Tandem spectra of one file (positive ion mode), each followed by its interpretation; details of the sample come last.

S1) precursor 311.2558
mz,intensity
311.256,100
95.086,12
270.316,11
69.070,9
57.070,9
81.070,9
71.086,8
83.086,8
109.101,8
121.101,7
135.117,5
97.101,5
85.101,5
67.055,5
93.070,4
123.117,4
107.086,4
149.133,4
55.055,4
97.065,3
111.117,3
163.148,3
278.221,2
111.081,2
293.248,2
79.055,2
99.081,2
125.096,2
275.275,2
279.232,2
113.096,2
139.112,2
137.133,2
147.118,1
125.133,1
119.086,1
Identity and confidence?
The ion is C19H35O3+. Retention time: 310 s.
Fragment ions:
- m/z 311.256 precursor
- m/z 293.248 C19H33O2+
- m/z 279.232 C18H31O2+
- m/z 163.148 C12H19+
- m/z 149.133 C11H17+
- m/z 147.118 C11H15+
- m/z 139.112 C9H15O+
- m/z 137.133 C10H17+
- m/z 135.117 C10H15+
- m/z 125.133 C9H17+
- m/z 125.096 C8H13O+
- m/z 123.117 C9H15+
- m/z 119.086 C9H11+
- m/z 113.096 C7H13O+
- m/z 111.117 C8H15+
- m/z 111.081 C7H11O+
- m/z 109.101 C8H13+
- m/z 107.086 C8H11+
- m/z 99.081 C6H11O+
- m/z 97.101 C7H13+
- m/z 97.065 C6H9O+
- m/z 95.086 C7H11+
- m/z 93.070 C7H9+
- m/z 85.101 C6H13+
- m/z 83.086 C6H11+
- m/z 81.070 C6H9+
- m/z 79.055 C6H7+
- m/z 71.086 C5H11+
- m/z 69.070 C5H9+
- m/z 67.055 C5H7+
- m/z 57.070 C4H9+
- m/z 55.055 C4H7+

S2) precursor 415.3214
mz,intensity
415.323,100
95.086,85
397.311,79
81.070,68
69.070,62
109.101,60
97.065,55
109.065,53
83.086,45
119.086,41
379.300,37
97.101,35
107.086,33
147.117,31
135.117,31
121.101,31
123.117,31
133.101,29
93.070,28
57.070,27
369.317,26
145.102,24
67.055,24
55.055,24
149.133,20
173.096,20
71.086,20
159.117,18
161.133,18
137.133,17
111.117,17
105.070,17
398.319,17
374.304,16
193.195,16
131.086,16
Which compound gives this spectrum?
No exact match. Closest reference: cholestan-6-oxo-3,5-diol (LMST01010126), CC(C)CCCC(C)C1CCC2C3CC(=O)C4(O)CC(O)CCC4(C)C3CCC12C ([M+H-H2O]+ 401.3414), shifted by +13.9793 (+O -H2). Ion formula C27H43O3+. The link is tentative. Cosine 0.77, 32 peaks. Retention time: 310 s.
Fragment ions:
- m/z 415.323 precursor
- m/z 397.311 C27H41O2+
- m/z 379.300 C27H39O+
- m/z 173.096 C12H13O+
- m/z 161.133 C12H17+
- m/z 159.117 C12H15+
- m/z 149.133 C11H17+
- m/z 147.117 C11H15+
- m/z 145.102 C11H13+
- m/z 135.117 C10H15+
- m/z 133.101 C10H13+
- m/z 131.086 C10H11+
- m/z 123.117 C9H15+
- m/z 119.086 C9H11+
- m/z 111.117 C8H15+
- m/z 109.101 C8H13+
- m/z 109.065 C7H9O+
- m/z 107.086 C8H11+
- m/z 105.070 C8H9+
- m/z 97.101 C7H13+
- m/z 97.065 C6H9O+
- m/z 95.086 C7H11+
- m/z 93.070 C7H9+
- m/z 83.086 C6H11+
- m/z 81.070 C6H9+
- m/z 71.086 C5H11+
- m/z 69.070 C5H9+
- m/z 67.055 C5H7+
- m/z 57.070 C4H9+
- m/z 55.055 C4H7+

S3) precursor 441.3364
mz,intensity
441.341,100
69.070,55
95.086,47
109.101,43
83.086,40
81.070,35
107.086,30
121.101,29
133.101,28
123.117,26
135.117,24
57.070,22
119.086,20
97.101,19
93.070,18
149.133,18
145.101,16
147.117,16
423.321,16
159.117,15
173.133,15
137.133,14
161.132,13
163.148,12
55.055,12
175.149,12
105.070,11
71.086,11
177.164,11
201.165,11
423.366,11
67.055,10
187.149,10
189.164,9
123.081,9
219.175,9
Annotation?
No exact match. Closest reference: enoxolone, CC1(C(=O)O)CCC2(C)CCC3(C)C(=CC(=O)C4C5(C)CCC(O)C(C)(C)C5CCC43C)C2C1 ([M+H-H2O]+ 453.3363), shifted by -12.0000 (-C). That gives C29H45O3+. The link is tentative. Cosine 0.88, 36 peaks. Retention time: 311 s.
Fragment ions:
- m/z 441.341 precursor
- m/z 201.165 C15H21+
- m/z 189.164 C14H21+
- m/z 187.149 C14H19+
- m/z 177.164 C13H21+
- m/z 175.149 C13H19+
- m/z 173.133 C13H17+
- m/z 163.148 C12H19+
- m/z 161.132 C12H17+
- m/z 159.117 C12H15+
- m/z 149.133 C11H17+
- m/z 147.117 C11H15+
- m/z 145.101 C11H13+
- m/z 137.133 C10H17+
- m/z 135.117 C10H15+
- m/z 133.101 C10H13+
- m/z 123.117 C9H15+
- m/z 123.081 C8H11O+
- m/z 119.086 C9H11+
- m/z 109.101 C8H13+
- m/z 107.086 C8H11+
- m/z 105.070 C8H9+
- m/z 97.101 C7H13+
- m/z 95.086 C7H11+
- m/z 93.070 C7H9+
- m/z 83.086 C6H11+
- m/z 81.070 C6H9+
- m/z 71.086 C5H11+
- m/z 69.070 C5H9+
- m/z 67.055 C5H7+
- m/z 57.070 C4H9+
- m/z 55.055 C4H7+

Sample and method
Source given for the study: environmental samples
Mass spectrometer: Q Exactive
Preparation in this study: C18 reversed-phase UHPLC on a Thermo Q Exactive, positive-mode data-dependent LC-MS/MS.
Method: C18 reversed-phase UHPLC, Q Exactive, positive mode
Study: EMP 500 Metabolomics
